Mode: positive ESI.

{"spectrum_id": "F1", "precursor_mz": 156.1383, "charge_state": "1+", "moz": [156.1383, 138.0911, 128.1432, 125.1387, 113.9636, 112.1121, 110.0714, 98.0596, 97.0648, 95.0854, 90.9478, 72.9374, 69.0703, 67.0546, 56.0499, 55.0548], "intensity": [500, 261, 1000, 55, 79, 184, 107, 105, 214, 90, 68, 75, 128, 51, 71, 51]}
Assigned ions: 128.1432 C8H18N+, 112.1121 C7H14N+, 97.0648 C6H9O+. Ion formula C9H18NO+; adduct and structure open. Observed at 0.9 min.

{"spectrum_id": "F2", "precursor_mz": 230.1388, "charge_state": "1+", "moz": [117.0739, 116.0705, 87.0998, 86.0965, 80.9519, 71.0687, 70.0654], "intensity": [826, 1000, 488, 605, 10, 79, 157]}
Fragments: 116.0705 C5H10NO2+, 86.0965 C5H12N+, 70.0654 C4H8N+. Ion formula C11H20NO4+; adduct and structure open. Likely class: Carboxylic acids and derivatives. Observed at 1.0 min.

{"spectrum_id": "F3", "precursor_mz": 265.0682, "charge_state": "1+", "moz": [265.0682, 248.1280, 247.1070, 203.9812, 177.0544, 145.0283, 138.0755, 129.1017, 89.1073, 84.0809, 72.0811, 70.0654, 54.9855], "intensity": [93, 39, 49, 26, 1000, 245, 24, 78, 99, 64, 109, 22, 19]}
C11H14NaO6+; most likely C11H14O6 as [M+Na]+. No structure assigned. Likely class: Organooxygen compounds. This ion alone may not settle the call. Observed at 1.0 min.

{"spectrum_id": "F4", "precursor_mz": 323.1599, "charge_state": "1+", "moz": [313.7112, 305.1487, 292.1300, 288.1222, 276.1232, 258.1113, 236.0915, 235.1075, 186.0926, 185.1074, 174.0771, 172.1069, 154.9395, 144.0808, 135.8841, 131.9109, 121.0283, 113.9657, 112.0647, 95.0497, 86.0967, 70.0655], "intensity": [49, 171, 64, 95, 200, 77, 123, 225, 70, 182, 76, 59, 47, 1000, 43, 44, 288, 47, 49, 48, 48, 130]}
C16H23N2O5+; most likely C16H22N2O5 as [M+H]+. No structure assigned. Observed at 1.1 min.
Chance of each structure for C16H22N2O5 [M+H]+: OCC1OC(O)C(NCCc2c[nH]c3ccccc23)C(O)C1O (in silico), p=0.07; NCCc1cn(C2OC(CO)C(O)C(O)C2O)c2ccccc12, p=0.06; OCC1OC(NCCc2c[nH]c3ccccc23)C(O)C(O)C1O (in silico), p=0.03; other, p=0.84

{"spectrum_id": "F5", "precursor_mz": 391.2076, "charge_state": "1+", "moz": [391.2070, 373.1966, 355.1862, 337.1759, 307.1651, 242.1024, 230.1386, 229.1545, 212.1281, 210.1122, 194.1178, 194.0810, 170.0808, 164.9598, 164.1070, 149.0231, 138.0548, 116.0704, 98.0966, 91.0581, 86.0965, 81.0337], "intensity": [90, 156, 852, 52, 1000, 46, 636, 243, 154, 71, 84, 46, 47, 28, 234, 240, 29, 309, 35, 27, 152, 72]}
C17H31N2O8+; most likely C17H30N2O8 as [M+H]+. No structure assigned. Likely class: Carboxylic acids and derivatives. Observed at 1.2 min.
Chance of each structure for C17H30N2O8 [M+H]+: CC(C)CC(NCC(=O)C(O)C(O)C(O)CO)C(=O)N1CCCC1C(=O)O (in silico), p=0.15; other, p=0.85

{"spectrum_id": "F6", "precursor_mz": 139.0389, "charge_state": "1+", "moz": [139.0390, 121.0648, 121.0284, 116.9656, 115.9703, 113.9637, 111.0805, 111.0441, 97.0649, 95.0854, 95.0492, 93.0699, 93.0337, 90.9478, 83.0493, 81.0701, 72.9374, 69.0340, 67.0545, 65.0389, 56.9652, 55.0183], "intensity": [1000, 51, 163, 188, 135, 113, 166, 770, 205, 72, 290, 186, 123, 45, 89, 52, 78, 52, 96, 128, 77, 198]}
Main product ions: 121.0284 C7H5O2+, 111.0441 C6H7O2+, 95.0492 C6H7O+, 93.0337 C6H5O+, 65.0389 C5H5+, 55.0183 C3H3O+. Ion formula C7H7O3+; adduct and structure open. Observed at 1.3 min.

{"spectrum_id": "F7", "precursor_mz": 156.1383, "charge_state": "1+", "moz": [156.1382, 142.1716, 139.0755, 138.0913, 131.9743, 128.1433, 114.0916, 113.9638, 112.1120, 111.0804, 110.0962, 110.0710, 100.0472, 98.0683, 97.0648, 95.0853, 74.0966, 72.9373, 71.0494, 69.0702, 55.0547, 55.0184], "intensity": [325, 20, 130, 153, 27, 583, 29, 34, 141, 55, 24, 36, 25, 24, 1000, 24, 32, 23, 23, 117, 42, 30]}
Ion formula C9H18NO+; adduct and structure open. Observed at 1.3 min.

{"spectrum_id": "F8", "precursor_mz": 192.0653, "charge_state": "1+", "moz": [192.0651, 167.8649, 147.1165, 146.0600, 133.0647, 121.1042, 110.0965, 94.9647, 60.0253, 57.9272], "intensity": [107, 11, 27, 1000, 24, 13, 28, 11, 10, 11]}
C10H10NO3+; most likely C10H9NO3 as [M+H]+. No structure assigned. Observed at 1.3 min.
Chance of each structure for C10H9NO3 [M+H]+: 5-hydroxyindole-3-acetic acid, O=C(O)Cc1c[nH]c2ccc(O)cc12, p=0.30; other, p=0.70

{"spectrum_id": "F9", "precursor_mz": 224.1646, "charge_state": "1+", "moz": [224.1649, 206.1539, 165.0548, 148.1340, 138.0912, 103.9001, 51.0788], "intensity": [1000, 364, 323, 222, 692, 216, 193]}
Ion formula C13H22NO2+; adduct and structure open. Observed at 1.3 min.
Chance of each structure for C13H21NO2 [M+H]+: C=CCC1CC2(C)OCC(C(C)C)N2C1=O, p=0.11; other, p=0.89

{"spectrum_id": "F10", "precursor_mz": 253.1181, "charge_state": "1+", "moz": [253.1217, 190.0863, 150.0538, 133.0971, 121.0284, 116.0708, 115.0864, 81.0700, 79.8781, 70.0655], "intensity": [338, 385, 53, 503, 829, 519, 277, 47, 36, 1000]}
Assigned ions: 190.0863 C11H12NO2+, 133.0971 C5H13N2O2+, 121.0284 C7H5O2+, 116.0708 C5H10NO2+, 115.0864 C5H11N2O+, 70.0655 C4H8N+. Ion formula C12H17N2O4+; adduct and structure open. Likely class: Carboxylic acids and derivatives. Observed at 1.4 min.

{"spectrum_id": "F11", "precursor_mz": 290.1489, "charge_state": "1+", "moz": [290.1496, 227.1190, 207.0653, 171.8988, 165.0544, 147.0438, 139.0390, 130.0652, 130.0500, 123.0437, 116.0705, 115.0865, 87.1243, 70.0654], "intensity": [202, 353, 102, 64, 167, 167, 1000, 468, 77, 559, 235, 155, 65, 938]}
C15H20N3O3+; most likely C15H19N3O3 as [M+H]+. No structure assigned. Likely class: Carboxylic acids and derivatives. Observed at 1.5 min.
Chance of each structure for C15H19N3O3 [M+H]+: 2-amino-5-[[2-(1H-indol-3-yl)acetyl]amino]pentanoic acid, NC(CCCNC(=O)Cc1c[nH]c2ccccc12)C(=O)O (in silico), p=0.20; other, p=0.80

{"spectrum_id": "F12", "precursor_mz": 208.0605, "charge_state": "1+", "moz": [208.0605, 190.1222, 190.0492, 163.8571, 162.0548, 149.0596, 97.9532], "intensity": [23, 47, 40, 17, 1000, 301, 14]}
Peaks explained: 162.0548 C9H8NO2+, 149.0596 C9H9O2+. C10H10NO4+; most likely C10H9NO4 as [M+H]+. No structure assigned. Observed at 1.5 min.

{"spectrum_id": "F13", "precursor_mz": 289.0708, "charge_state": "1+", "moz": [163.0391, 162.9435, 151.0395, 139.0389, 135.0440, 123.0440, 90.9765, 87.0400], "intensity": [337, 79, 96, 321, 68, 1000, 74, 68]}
Main product ions: 163.0391 C9H7O3+, 151.0395 C8H7O3+, 139.0389 C7H7O3+, 135.0440 C8H7O2+, 123.0440 C7H7O2+. C15H13O6+; most likely C15H12O6 as [M+H]+. No structure assigned. Observed at 1.6 min.
Chance of each structure: O=C1Cc2c(O)cc(O)cc2OC1c1ccc(O)c(O)c1 as [M+H]+, p=0.11; Leucocyanidin, Oc1cc(O)c2c(c1)OC(c1ccc(O)c(O)c1)C(O)C2O as [M+H-H2O]+, p=0.06; other, p=0.83

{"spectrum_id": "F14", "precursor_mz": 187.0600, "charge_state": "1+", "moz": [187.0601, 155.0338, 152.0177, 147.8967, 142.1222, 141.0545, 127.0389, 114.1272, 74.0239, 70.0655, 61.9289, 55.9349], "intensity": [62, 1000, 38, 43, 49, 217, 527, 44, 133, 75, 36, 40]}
C8H11O5+; most likely C8H10O5 as [M+H]+. No structure assigned. Observed at 1.7 min.
Chance of each structure for C8H10O5 [M+H]+: 5,6-dimethoxybenzene-1,2,4-triol, COc1c(O)cc(O)c(O)c1OC, p=0.08; 3,6-dimethoxybenzene-1,2,4-triol, COc1cc(O)c(OC)c(O)c1O (in silico), p=0.07; 2,4-dimethoxybenzene-1,3,5-triol, COc1c(O)cc(O)c(OC)c1O, p=0.04; 4R-Talactone B, COC(=O)CC1=C(O)C(=O)OC1C, p=0.04; other, p=0.77

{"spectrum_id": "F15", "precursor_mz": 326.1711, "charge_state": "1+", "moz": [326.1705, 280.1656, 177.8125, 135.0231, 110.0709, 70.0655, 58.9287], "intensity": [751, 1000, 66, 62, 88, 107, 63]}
C15H24N3O5+; most likely C15H23N3O5 as [M+H]+. No structure assigned. Observed at 1.7 min.
Chance of each structure for C15H23N3O5 [M+H]+: O=C(O)CCCCCCCC(=O)NC(Cc1cnc[nH]1)C(=O)O (in silico), p=0.15; other, p=0.85

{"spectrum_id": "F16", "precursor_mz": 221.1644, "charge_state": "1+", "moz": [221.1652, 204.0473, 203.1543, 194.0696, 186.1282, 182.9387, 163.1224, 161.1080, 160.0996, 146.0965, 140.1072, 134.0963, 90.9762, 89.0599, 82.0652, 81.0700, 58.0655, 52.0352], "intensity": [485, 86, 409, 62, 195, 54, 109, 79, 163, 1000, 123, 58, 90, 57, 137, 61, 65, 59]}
Fragment formulas: 203.1543 C13H19N2+, 186.1282 C13H16N+, 146.0965 C10H12N+, 82.0652 C5H8N+. C13H21N2O+; most likely C13H20N2O as [M+H]+. No structure assigned. Observed at 1.7 min.

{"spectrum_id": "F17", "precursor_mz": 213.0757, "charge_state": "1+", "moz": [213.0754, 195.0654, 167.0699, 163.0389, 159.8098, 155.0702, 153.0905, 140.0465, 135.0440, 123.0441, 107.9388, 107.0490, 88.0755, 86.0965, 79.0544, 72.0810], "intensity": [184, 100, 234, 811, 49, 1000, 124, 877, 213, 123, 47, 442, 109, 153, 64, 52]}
Assigned ions: 163.0389 C9H7O3+, 155.0702 C8H11O3+. Best formula C10H12O5 as [M+H]+; not identified further. Observed at 1.8 min.

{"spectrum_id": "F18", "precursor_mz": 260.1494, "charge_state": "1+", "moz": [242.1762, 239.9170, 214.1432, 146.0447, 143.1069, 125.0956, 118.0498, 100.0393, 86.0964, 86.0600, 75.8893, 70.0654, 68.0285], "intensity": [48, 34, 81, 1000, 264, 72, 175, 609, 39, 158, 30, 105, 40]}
C12H22NO5+; most likely C12H21NO5 as [M+H]+. No structure assigned. Likely class: Carboxylic acids and derivatives. Observed at 1.8 min.

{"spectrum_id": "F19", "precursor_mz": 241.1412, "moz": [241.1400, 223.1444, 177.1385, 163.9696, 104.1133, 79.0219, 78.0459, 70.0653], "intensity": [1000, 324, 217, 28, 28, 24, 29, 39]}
Unknown. Observed at 1.9 min.

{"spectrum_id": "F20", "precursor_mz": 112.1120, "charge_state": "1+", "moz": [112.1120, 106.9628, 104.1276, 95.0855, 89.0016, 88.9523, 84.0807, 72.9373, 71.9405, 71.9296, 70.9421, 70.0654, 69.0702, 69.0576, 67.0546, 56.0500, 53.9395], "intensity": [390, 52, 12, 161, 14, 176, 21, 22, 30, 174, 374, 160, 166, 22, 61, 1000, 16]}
Fragment formulas: 95.0855 C7H11+, 70.0654 C4H8N+, 69.0702 C5H9+, 56.0500 C3H6N+. Ion formula C7H14N+; adduct and structure open. Observed at 2.0 min.

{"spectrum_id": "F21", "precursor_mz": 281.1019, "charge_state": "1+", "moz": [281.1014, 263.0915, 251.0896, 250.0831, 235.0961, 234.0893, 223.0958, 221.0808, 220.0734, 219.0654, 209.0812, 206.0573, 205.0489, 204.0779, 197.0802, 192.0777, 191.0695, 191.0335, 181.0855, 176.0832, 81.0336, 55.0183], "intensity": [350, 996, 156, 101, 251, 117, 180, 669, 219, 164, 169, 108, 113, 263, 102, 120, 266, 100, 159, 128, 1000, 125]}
Ion formula C14H17O6+; adduct and structure open. Observed at 2.1 min.

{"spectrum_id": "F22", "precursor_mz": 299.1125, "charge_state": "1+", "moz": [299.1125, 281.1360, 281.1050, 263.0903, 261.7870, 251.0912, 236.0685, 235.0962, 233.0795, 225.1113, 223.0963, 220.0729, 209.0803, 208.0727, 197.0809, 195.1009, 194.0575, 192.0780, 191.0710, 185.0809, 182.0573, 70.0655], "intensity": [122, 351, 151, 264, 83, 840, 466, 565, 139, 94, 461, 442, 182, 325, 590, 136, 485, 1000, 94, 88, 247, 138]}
Fragment formulas: 251.0912 C13H15O5+, 197.0809 C10H13O4+. Ion C14H19O7+; neutral C14H18O7, RDBE 6; structure open. Observed at 2.1 min.

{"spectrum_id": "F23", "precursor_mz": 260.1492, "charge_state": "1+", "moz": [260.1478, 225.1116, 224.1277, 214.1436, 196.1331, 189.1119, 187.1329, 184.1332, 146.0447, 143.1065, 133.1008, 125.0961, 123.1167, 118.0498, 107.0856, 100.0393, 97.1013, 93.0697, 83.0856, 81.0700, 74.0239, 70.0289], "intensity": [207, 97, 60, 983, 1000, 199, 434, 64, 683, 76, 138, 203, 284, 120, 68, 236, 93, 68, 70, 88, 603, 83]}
C12H22NO5+; most likely C12H21NO5 as [M+H]+. No structure assigned. Observed at 2.2 min.

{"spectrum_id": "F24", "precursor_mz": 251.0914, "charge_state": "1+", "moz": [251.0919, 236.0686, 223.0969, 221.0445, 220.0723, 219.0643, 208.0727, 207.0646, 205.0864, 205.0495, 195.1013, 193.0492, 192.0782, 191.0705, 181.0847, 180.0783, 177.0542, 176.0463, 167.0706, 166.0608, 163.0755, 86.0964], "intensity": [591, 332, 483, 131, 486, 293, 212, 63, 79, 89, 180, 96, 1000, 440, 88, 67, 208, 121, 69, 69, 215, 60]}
Fragment formulas: 223.0969 C12H15O4+, 219.0643 C12H11O4+, 195.1013 C11H15O3+, 191.0705 C11H11O3+, 177.0542 C10H9O3+, 163.0755 C10H11O2+. Ion formula C13H15O5+; adduct and structure open. Observed at 2.2 min.

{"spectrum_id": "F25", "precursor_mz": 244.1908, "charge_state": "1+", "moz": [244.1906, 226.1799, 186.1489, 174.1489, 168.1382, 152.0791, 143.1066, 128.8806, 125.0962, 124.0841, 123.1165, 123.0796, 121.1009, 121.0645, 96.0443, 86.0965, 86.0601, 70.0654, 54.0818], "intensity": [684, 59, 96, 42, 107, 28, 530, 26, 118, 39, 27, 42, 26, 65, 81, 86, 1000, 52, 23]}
C13H26NO3+; most likely C13H25NO3 as [M+H]+. No structure assigned. Observed at 2.2 min.

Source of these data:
Source given for the study: environmental samples
Instrument: Q Exactive
Study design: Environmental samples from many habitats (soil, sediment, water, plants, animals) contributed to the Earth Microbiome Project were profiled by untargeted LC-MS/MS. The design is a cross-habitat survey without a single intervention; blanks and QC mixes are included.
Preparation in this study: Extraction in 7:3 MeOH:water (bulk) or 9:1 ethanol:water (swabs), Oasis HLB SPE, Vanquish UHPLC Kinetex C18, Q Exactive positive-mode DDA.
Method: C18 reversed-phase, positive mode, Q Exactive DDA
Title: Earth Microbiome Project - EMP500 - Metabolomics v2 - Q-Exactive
